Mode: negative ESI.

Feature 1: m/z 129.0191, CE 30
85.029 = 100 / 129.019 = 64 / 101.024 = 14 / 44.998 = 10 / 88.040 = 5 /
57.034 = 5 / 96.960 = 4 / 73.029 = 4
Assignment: Likely formula C5H6O4 ([M-H]-, ion C5H5O4-). Confidence 0.98. tR 170 s.
Annotated peaks: 44.998 CHO2- (C4H4O2 lost); 57.034 C3H5O- (C2O3 lost); 85.029 C4H5O2- (CO2 lost); 101.024 C4H5O3- (CO lost); 129.019 precursor
Structure candidates for C5H6O4 [M-H]-, most likely first: 17% Citraconic acid, CC(=CC(=O)O)C(=O)O; 7% 2-methyl-3,4-dioxobutanoic acid, CC(C(=O)O)C(=O)C=O; 4% O=C1CCC(C(=O)O)O1; 4% 2,5-dioxopentanoic acid, O=CCCC(=O)C(=O)O; 68% something else

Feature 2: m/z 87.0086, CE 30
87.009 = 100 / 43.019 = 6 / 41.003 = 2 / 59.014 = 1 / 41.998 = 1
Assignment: Composition C3H3O3-; not identified further. Confidence 1.00. tR 171 s.
Annotated peaks: 41.003 C2HO- (CH2O2 lost); 43.019 C2H3O- (CO2 lost); 59.014 C2H3O2- (CO lost); 87.009 precursor

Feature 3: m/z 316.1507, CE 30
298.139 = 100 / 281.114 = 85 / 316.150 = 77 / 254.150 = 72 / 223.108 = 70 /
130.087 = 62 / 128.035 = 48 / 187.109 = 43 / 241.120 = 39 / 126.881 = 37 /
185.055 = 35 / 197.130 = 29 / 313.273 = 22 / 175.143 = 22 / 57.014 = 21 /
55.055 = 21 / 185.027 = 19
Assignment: Composition C13H22N3O6-; not identified further. Confidence 1.00. tR 172 s.
Annotated peaks: 55.055 C4H7-; 128.035 C5H6NO3-; 130.087 C6H12NO2-; 187.109 C8H15N2O3-; 223.108 C11H15N2O3- (C2H7NO3 lost); 241.120 C11H17N2O4- (C2H5NO2 lost); 254.150 C12H20N3O3- (CH2O3 lost); 281.114 C13H17N2O5- (H2O + NH3 lost); 298.139 C13H20N3O5- (H2O lost); 316.150 precursor

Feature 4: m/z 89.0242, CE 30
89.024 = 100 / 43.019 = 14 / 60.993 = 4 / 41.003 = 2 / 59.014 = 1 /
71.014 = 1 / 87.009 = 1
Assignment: Composition C3H5O3-; not identified further. Confidence 1.00. tR 172 s.
Annotated peaks: 41.003 C2HO- (CH4O2 lost); 43.019 C2H3O- (CH2O2 lost); 59.014 C2H3O2- (CH2O lost); 60.993 CHO3- (C2H4 lost); 71.014 C3H3O2- (H2O lost); 89.024 precursor

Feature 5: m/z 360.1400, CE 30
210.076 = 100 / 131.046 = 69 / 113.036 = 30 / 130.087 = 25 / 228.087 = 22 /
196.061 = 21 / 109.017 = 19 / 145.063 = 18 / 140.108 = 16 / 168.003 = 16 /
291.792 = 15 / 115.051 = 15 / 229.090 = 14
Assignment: Composition C14H22N3O8-; not identified further. Class: Polypeptides. Confidence 0.99. tR 172 s.
Annotated peaks: 109.017 C5H3NO2-•; 113.036 C4H5N2O2-; 115.051 C4H7N2O2-; 130.087 C6H12NO2-; 131.046 C4H7N2O3-; 140.108 C8H14NO-; 196.061 C9H10NO4-; 210.076 C10H12NO4-; 228.087 C10H14NO5-

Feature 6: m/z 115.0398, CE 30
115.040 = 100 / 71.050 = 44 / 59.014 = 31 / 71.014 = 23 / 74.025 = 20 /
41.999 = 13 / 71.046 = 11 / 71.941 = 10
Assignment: Likely formula C5H8O3 ([M-H]-, ion C5H7O3-). Confidence 0.99. tR 172 s.
Annotated peaks: 59.014 C2H3O2- (C3H4O lost); 71.014 C3H3O2- (C2H4O lost); 71.050 C4H7O- (CO2 lost); 115.040 precursor
Structure candidates for C5H8O3 [M-H]-, most likely first: 19% 5-oxopentanoate, O=CCCCC(=O)O; 81% something else

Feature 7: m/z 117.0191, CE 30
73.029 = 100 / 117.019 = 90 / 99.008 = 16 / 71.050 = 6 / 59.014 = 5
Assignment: Composition C4H5O4-; not identified further. Confidence 1.00. tR 174 s.
Annotated peaks: 59.014 C2H3O2- (C2H2O2 lost); 73.029 C3H5O2- (CO2 lost); 99.008 C4H3O3- (H2O lost); 117.019 precursor

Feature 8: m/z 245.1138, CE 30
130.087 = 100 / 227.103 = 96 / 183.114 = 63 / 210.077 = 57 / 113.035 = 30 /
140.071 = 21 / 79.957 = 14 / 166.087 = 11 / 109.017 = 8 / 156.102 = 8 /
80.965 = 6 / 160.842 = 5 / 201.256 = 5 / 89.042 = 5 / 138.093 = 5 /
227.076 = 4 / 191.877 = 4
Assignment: Likely formula C10H18N2O5 ([M-H]-, ion C10H17N2O5-). Class: Carboxylic acids and derivatives. Confidence 0.98. tR 174 s.
Annotated peaks: 113.035 C4H5N2O2-; 130.087 C6H12NO2-; 140.071 C7H10NO2-; 166.087 C9H12NO2- (CH5NO3 lost); 183.114 C9H15N2O2- (CH2O3 lost); 210.077 C10H12NO4- (H2O + NH3 lost); 227.103 C10H15N2O4- (H2O lost)
Structure candidates for C10H18N2O5 [M-H]-, most likely first: 16% aspartylleucine, CC(C)CC(NC(=O)C(N)CC(=O)O)C(=O)O; 14% Asp-Ile, CCC(C)C(NC(=O)C(N)CC(=O)O)C(=O)O; 70% something else

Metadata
Species: Mus musculus
MS platform: Thermo Orbitrap Exploris 120
Study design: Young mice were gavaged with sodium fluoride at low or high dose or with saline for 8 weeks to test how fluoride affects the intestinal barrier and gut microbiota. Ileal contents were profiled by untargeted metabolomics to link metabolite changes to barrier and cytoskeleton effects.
Sample: material: ileal contents; dose: 24 mg/kg; strain: C57BL/6J; extract: 80% methanol-water; time: 8 weeks; treatment: sodium fluoride (gavage)
Title: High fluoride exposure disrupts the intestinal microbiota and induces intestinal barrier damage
